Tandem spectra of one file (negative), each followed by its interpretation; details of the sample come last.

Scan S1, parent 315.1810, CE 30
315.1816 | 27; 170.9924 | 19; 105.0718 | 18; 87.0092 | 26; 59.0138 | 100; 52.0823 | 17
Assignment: Composition C16H27O6-; not identified further. Confidence 0.90. Elutes at 1011 s.
Peak formulas, by exact mass: 59.0138 C2H3O2-; 87.0092 C3H3O3-; 105.0718 C8H9-; 315.1816 precursor

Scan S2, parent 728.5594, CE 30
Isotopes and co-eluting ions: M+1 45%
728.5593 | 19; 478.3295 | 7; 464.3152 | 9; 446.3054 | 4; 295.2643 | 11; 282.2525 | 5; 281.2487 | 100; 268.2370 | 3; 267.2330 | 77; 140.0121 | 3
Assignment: C41H79NO7P-; most likely C41H80NO7P as [M-H]-. No structure assigned. Confidence 0.99. Elutes at 1011 s.
Peak formulas, by exact mass: 267.2330 C17H31O2-; 281.2487 C18H33O2-; 295.2643 C19H35O2-; 464.3152 C23H47NO6P-; 478.3295 C24H49NO6P-; 728.5593 precursor

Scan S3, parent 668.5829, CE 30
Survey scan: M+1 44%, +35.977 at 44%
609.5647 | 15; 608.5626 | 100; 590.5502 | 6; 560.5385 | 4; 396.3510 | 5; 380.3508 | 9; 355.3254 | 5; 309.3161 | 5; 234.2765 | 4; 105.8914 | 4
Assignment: Composition C40H78NO6-; not identified further. Confidence 1.00. Elutes at 1011 s.
Peak formulas, by exact mass: 309.3161 C21H41O-; 590.5502 C38H72NO3-; 608.5626 C38H74NO4-

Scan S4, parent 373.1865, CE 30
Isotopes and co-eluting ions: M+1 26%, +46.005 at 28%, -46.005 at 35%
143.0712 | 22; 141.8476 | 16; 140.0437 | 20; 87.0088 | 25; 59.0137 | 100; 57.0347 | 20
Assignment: Composition C18H29O8-; not identified further. Confidence 0.98. Elutes at 1011 s.
Peak formulas, by exact mass: 57.0347 C3H5O-; 59.0137 C2H3O2-; 87.0088 C3H3O3-; 143.0712 C7H11O3-

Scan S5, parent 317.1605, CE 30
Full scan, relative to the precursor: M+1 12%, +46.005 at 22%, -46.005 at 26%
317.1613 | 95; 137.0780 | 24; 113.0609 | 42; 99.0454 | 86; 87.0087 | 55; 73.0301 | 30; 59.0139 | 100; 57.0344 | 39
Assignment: Composition C15H25O7-; not identified further. Confidence 0.92. Elutes at 1011 s.
Peak formulas, by exact mass: 57.0344 C3H5O-; 59.0139 C2H3O2-; 73.0301 C3H5O2-; 87.0087 C3H3O3-; 99.0454 C5H7O2-; 113.0609 C6H9O2-; 317.1613 precursor

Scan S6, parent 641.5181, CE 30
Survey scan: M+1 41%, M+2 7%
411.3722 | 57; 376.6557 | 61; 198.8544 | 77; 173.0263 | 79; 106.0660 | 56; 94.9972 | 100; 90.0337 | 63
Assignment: Unassigned. Elutes at 1011 s.

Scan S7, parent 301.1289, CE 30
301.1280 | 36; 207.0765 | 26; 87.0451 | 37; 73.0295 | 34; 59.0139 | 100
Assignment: Composition C14H21O7-; not identified further. Confidence 0.96. Elutes at 1012 s.
Peak formulas, by exact mass: 59.0139 C2H3O2-; 73.0295 C3H5O2-; 87.0451 C4H7O2-; 301.1280 precursor

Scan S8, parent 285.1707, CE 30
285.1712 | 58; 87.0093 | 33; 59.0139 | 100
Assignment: Composition C15H25O5-; not identified further. Confidence 0.93. Elutes at 1012 s.
Peak formulas, by exact mass: 59.0139 C2H3O2-; 87.0093 C3H3O3-; 285.1712 precursor

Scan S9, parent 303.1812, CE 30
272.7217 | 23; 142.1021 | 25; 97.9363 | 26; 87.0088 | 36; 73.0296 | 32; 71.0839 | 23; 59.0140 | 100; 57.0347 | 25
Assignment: Composition C15H27O6-; not identified further. Confidence 0.99. Elutes at 1012 s.
Peak formulas, by exact mass: 57.0347 C3H5O-; 59.0140 C2H3O2-; 73.0296 C3H5O2-; 87.0088 C3H3O3-

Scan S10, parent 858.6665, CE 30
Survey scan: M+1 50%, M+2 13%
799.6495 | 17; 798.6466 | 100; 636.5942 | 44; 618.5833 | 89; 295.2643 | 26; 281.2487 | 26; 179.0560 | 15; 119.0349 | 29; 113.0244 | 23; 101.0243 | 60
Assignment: C48H92NO11-; most likely C46H89NO9 as [M+CH3COO]-. No structure assigned. Confidence 0.99. Elutes at 1012 s.
Peak formulas, by exact mass: 101.0243 C4H5O3-; 113.0244 C5H5O3-; 119.0349 C4H7O4-; 179.0560 C6H11O6-; 281.2487 C18H33O2-; 295.2643 C19H35O2-; 618.5833 C40H76NO3-; 636.5942 C40H78NO4-; 798.6466 C46H88NO9-

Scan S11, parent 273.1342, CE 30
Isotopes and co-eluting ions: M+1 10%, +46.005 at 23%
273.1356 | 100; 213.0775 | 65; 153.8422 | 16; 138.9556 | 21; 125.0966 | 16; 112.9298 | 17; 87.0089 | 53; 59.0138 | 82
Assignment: Composition C13H21O6-; not identified further. Confidence 0.99. Elutes at 1013 s.
Peak formulas, by exact mass: 59.0138 C2H3O2-; 87.0089 C3H3O3-; 125.0966 C8H13O-; 213.0775 C10H13O5-; 273.1356 precursor

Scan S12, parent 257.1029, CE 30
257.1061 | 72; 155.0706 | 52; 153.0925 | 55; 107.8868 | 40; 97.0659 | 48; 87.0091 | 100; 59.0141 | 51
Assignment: Composition C12H17O6-; not identified further. Confidence 0.99. Elutes at 1013 s.
Peak formulas, by exact mass: 59.0141 C2H3O2-; 87.0091 C3H3O3-; 97.0659 C6H9O-; 153.0925 C9H13O2-; 155.0706 C8H11O3-; 257.1061 precursor

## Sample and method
Species: Caenorhabditis elegans
Instrument: Thermo Orbitrap ID-X Tribrid
Time: day 1 adult
Medium: NGM plates with OP50, 51 mM NaCl
Genotype: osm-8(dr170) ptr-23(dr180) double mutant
Material: whole worms (day 1 adults)
Method: negative mode lipidomics, C18
Run details: sample source: C.Elegans tissue
Data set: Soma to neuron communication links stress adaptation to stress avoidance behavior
